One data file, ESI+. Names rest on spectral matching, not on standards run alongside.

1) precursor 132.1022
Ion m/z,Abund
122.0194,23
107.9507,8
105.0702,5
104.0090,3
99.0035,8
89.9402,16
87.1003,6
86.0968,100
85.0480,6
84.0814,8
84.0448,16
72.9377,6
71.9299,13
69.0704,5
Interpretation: C6H14NO2+; most likely C6H13NO2 as [M+H]+. No structure assigned. Likely class: Carboxylic acids and derivatives. Confidence 0.99. Retention time: 6.2 min.
Assigned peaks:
86.0968 C5H12N+ (CH2O2 lost)
84.0814 C5H10N+ (CH4O2 lost)
84.0448 C4H6NO+ (C2H8O lost)
69.0704 C5H9+ (CH5NO2 lost)
Ranked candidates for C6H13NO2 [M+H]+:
Leucine, CC(C)CC(N)C(=O)O (0.33)
Isoleucine, CCC(C)C(N)C(=O)O (0.13)
none of these (0.54)

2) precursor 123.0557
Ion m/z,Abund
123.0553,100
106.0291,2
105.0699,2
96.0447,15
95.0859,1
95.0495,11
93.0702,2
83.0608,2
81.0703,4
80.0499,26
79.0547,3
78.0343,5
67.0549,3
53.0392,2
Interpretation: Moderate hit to Nicotinamide, NC(=O)c1cccnc1; C6H6N2O as [M+H]+. The formula is firmer than the structure. The isomer Isonicotinamide (NC(=O)c1ccncc1) fits about as well. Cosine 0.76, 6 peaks. Retention time: 6.7 min.
Assigned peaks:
123.0553 C6H7N2O+ precursor
106.0291 C6H4NO+ (NH3 lost)
96.0447 C5H6NO+ (HCN lost)
80.0499 C5H6N+ (HNCO lost)
78.0343 C5H4N+ (CH3NO lost)
53.0392 C4H5+ (C2H2N2O lost)

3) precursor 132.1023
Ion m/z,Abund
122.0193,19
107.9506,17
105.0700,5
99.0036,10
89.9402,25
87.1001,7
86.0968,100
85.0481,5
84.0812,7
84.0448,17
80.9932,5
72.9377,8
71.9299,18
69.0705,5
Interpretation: C6H14NO2+; most likely C6H13NO2 as [M+H]+. No structure assigned. Confidence 0.99. Retention time: 6.4 min.
Assigned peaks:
86.0968 C5H12N+ (CH2O2 lost)
84.0812 C5H10N+ (CH4O2 lost)
84.0448 C4H6NO+ (C2H8O lost)
69.0705 C5H9+ (CH5NO2 lost)
Ranked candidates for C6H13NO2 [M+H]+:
Leucine, CC(C)CC(N)C(=O)O (0.33)
Isoleucine, CCC(C)C(N)C(=O)O (0.13)
none of these (0.54)

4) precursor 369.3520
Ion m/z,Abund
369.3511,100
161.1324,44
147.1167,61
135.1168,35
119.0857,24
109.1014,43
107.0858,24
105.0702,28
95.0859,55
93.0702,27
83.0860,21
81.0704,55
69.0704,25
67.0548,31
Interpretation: Composition C27H45+; not identified further. Confidence 1.00. Retention time: 6.6 min.
Assigned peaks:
369.3511 C27H45+ precursor
161.1324 C12H17+
147.1167 C11H15+
135.1168 C10H15+
119.0857 C9H11+
109.1014 C8H13+
107.0858 C8H11+
105.0702 C8H9+
95.0859 C7H11+
93.0702 C7H9+
83.0860 C6H11+
81.0704 C6H9+
69.0704 C5H9+
67.0548 C5H7+

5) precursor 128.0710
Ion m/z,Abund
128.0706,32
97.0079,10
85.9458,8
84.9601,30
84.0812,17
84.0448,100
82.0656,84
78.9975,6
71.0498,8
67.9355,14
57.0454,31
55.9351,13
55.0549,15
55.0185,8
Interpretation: Composition C6H10NO2+; not identified further. Confidence 1.00. Retention time: 6.8 min.
Assigned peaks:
128.0706 C6H10NO2+ precursor
84.0812 C5H10N+ (CO2 lost)
84.0448 C4H6NO+ (C2H4O lost)
82.0656 C5H8N+ (CH2O2 lost)
71.0498 C4H7O+ (C2H3NO lost)
55.0549 C4H7+ (C2H3NO2 lost)
55.0185 C3H3O+ (C3H7NO lost)

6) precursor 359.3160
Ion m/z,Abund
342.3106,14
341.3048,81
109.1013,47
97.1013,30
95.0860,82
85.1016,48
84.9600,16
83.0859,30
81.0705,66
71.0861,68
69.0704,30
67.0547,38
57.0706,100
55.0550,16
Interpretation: C21H43O4+; most likely C21H42O4 as [M+H]+. No structure assigned. Likely class: Glycerolipids. Confidence 0.98. Retention time: 6.7 min.
Assigned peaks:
341.3048 C21H41O3+ (H2O lost)
109.1013 C8H13+
97.1013 C7H13+
95.0860 C7H11+
85.1016 C6H13+
83.0859 C6H11+
81.0705 C6H9+
71.0861 C5H11+
69.0704 C5H9+
67.0547 C5H7+
57.0706 C4H9+
55.0550 C4H7+

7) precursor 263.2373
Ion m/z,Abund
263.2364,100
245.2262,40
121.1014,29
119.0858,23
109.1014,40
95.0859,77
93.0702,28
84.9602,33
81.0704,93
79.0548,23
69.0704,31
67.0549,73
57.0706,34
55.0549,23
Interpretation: Composition C18H31O+; not identified further. Confidence 1.00. Retention time: 6.7 min.
Assigned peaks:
263.2364 C18H31O+ precursor
245.2262 C18H29+ (H2O lost)
121.1014 C9H13+ (C9H18O lost)
119.0858 C9H11+ (C9H20O lost)
109.1014 C8H13+ (C10H18O lost)
95.0859 C7H11+ (C11H20O lost)
93.0702 C7H9+ (C11H22O lost)
81.0704 C6H9+ (C12H22O lost)
79.0548 C6H7+ (C12H24O lost)
69.0704 C5H9+ (C13H22O lost)
67.0549 C5H7+ (C13H24O lost)
57.0706 C4H9+
55.0549 C4H7+

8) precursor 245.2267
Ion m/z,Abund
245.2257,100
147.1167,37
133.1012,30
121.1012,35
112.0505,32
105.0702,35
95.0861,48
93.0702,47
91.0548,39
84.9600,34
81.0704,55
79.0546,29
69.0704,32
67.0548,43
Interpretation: The ion is best explained as C18H29+. Possibly an in-source product of scan 7. Retention time: 6.7 min.
Assigned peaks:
245.2257 C18H29+ precursor
147.1167 C11H15+ (C7H14 lost)
133.1012 C10H13+ (C8H16 lost)
121.1012 C9H13+ (C9H16 lost)
105.0702 C8H9+ (C10H20 lost)
95.0861 C7H11+ (C11H18 lost)
93.0702 C7H9+ (C11H20 lost)
91.0548 C7H7+ (C11H22 lost)
81.0704 C6H9+ (C12H20 lost)
79.0546 C6H7+ (C12H22 lost)
69.0704 C5H9+ (C13H20 lost)
67.0548 C5H7+ (C13H22 lost)

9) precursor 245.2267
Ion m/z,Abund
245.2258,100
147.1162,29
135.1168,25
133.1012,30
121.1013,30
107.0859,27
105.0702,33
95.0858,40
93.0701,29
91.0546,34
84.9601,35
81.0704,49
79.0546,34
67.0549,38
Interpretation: Level 4: C18H29+. Retention time: 6.9 min.
Assigned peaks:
245.2258 C18H29+ precursor
147.1162 C11H15+ (C7H14 lost)
135.1168 C10H15+ (C8H14 lost)
133.1012 C10H13+ (C8H16 lost)
121.1013 C9H13+ (C9H16 lost)
107.0859 C8H11+ (C10H18 lost)
105.0702 C8H9+ (C10H20 lost)
95.0858 C7H11+ (C11H18 lost)
93.0701 C7H9+ (C11H20 lost)
91.0546 C7H7+ (C11H22 lost)
81.0704 C6H9+ (C12H20 lost)
79.0546 C6H7+ (C12H22 lost)
67.0549 C5H7+ (C13H22 lost)

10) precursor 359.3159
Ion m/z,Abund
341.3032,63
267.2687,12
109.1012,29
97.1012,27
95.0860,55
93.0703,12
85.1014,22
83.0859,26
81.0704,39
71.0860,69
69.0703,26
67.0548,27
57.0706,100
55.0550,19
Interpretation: C21H43O4+; most likely C21H42O4 as [M+H]+. No structure assigned. Confidence 0.97. Retention time: 6.9 min.
Assigned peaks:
267.2687 C18H35O+ (C3H8O3 lost)
109.1012 C8H13+
97.1012 C7H13+
95.0860 C7H11+
93.0703 C7H9+
85.1014 C6H13+
83.0859 C6H11+
81.0704 C6H9+
71.0860 C5H11+
69.0703 C5H9+
67.0548 C5H7+
57.0706 C4H9+
55.0550 C4H7+

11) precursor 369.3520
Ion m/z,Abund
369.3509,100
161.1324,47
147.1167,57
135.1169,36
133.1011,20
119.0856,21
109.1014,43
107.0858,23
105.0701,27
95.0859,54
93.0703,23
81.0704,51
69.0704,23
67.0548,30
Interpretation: Composition C27H45+; not identified further. Confidence 1.00. Retention time: 6.8 min.
Assigned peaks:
369.3509 C27H45+ precursor
161.1324 C12H17+
147.1167 C11H15+
135.1169 C10H15+
133.1011 C10H13+
119.0856 C9H11+
109.1014 C8H13+
107.0858 C8H11+
105.0701 C8H9+
95.0859 C7H11+
93.0703 C7H9+
81.0704 C6H9+
69.0704 C5H9+
67.0548 C5H7+

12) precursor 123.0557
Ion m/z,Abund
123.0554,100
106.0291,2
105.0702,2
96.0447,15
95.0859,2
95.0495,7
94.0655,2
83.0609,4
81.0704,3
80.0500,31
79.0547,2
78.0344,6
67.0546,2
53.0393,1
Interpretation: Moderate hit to Nicotinamide, NC(=O)c1cccnc1; C6H6N2O as [M+H]+. The formula is firmer than the structure. Ambiguous: Isonicotinamide (NC(=O)c1ccncc1) fits too. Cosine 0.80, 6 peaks. Retention time: 6.3 min.
Assigned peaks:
123.0554 C6H7N2O+ precursor
106.0291 C6H4NO+ (NH3 lost)
96.0447 C5H6NO+ (HCN lost)
80.0500 C5H6N+ (HNCO lost)
78.0344 C5H4N+ (CH3NO lost)
53.0393 C4H5+ (C2H2N2O lost)

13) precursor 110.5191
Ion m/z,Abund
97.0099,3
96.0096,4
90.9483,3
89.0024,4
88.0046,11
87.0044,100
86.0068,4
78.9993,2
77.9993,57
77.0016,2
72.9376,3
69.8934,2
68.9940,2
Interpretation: Unknown. Retention time: 6.2 min.

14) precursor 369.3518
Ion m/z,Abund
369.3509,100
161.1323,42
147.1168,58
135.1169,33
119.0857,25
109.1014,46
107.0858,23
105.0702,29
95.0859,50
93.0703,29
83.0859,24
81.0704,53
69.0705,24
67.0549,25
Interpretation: Composition C27H45+; not identified further. Confidence 1.00. Retention time: 6.3 min.
Assigned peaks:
369.3509 C27H45+ precursor
161.1323 C12H17+
147.1168 C11H15+
135.1169 C10H15+
119.0857 C9H11+
109.1014 C8H13+
107.0858 C8H11+
105.0702 C8H9+
95.0859 C7H11+
93.0703 C7H9+
83.0859 C6H11+
81.0704 C6H9+
69.0705 C5H9+
67.0549 C5H7+

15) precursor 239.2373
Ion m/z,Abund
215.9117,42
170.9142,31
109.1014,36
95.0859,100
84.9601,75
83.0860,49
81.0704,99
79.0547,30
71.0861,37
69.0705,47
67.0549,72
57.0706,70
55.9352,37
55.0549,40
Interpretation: Composition C16H31O+; not identified further. Confidence 0.98. Retention time: 7.0 min.
Assigned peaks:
109.1014 C8H13+ (C8H18O lost)
95.0859 C7H11+ (C9H20O lost)
83.0860 C6H11+ (C10H20O lost)
81.0704 C6H9+ (C10H22O lost)
79.0547 C6H7+ (C10H24O lost)
71.0861 C5H11+ (C11H20O lost)
69.0705 C5H9+ (C11H22O lost)
67.0549 C5H7+ (C11H24O lost)
57.0706 C4H9+ (C12H22O lost)
55.0549 C4H7+ (C12H24O lost)
Ranked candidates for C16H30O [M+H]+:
Hexadec-8-en-2-one, CCCCCCCC=CCCCCCC(C)=O (0.10)
hexadeca-5,15-dien-7-ol, C=CCCCCCCCC(O)C=CCCCC (0.09)
none of these (0.81)

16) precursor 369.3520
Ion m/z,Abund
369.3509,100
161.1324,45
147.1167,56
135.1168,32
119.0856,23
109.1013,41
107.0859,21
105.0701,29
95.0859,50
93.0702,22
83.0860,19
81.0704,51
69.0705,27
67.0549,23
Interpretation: Composition C27H45+; not identified further. Confidence 1.00. Retention time: 6.5 min.
Assigned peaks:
369.3509 C27H45+ precursor
161.1324 C12H17+
147.1167 C11H15+
135.1168 C10H15+
119.0856 C9H11+
109.1013 C8H13+
107.0859 C8H11+
105.0701 C8H9+
95.0859 C7H11+
93.0702 C7H9+
83.0860 C6H11+
81.0704 C6H9+
69.0705 C5H9+
67.0549 C5H7+

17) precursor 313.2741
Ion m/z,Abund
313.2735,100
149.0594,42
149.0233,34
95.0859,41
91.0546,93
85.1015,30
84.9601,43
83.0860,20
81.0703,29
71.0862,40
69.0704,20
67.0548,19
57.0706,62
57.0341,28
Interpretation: Composition C19H37O3+; not identified further. Confidence 1.00. Retention time: 6.8 min.
Assigned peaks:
313.2735 C19H37O3+ precursor
95.0859 C7H11+
91.0546 C7H7+
85.1015 C6H13+
83.0860 C6H11+
81.0703 C6H9+
71.0862 C5H11+
69.0704 C5H9+
67.0548 C5H7+
57.0706 C4H9+
57.0341 C3H5O+

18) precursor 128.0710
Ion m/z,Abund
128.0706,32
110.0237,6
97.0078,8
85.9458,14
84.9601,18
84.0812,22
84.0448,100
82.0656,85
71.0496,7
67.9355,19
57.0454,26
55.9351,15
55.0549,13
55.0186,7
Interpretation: Composition C6H10NO2+; not identified further. Confidence 1.00. Retention time: 6.6 min.
Assigned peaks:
128.0706 C6H10NO2+ precursor
84.0812 C5H10N+ (CO2 lost)
84.0448 C4H6NO+ (C2H4O lost)
82.0656 C5H8N+ (CH2O2 lost)
71.0496 C4H7O+ (C2H3NO lost)
55.0549 C4H7+ (C2H3NO2 lost)
55.0186 C3H3O+ (C3H7NO lost)

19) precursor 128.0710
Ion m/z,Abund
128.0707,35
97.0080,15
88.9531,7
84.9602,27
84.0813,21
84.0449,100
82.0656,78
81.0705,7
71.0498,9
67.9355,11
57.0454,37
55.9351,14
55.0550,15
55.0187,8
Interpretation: Composition C6H10NO2+; not identified further. Confidence 1.00. Retention time: 7.0 min.
Assigned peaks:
128.0707 C6H10NO2+ precursor
84.0813 C5H10N+ (CO2 lost)
84.0449 C4H6NO+ (C2H4O lost)
82.0656 C5H8N+ (CH2O2 lost)
71.0498 C4H7O+ (C2H3NO lost)
55.0550 C4H7+ (C2H3NO2 lost)
55.0187 C3H3O+ (C3H7NO lost)

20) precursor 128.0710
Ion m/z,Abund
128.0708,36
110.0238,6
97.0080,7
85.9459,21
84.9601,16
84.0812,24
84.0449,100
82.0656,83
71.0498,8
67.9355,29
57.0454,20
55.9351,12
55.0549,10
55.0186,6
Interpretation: Composition C6H10NO2+; not identified further. Confidence 1.00. Retention time: 6.4 min.
Assigned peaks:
128.0708 C6H10NO2+ precursor
84.0812 C5H10N+ (CO2 lost)
84.0449 C4H6NO+ (C2H4O lost)
82.0656 C5H8N+ (CH2O2 lost)
71.0498 C4H7O+ (C2H3NO lost)
55.0549 C4H7+ (C2H3NO2 lost)
55.0186 C3H3O+ (C3H7NO lost)

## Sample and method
MS platform: Q Exactive Plus
Study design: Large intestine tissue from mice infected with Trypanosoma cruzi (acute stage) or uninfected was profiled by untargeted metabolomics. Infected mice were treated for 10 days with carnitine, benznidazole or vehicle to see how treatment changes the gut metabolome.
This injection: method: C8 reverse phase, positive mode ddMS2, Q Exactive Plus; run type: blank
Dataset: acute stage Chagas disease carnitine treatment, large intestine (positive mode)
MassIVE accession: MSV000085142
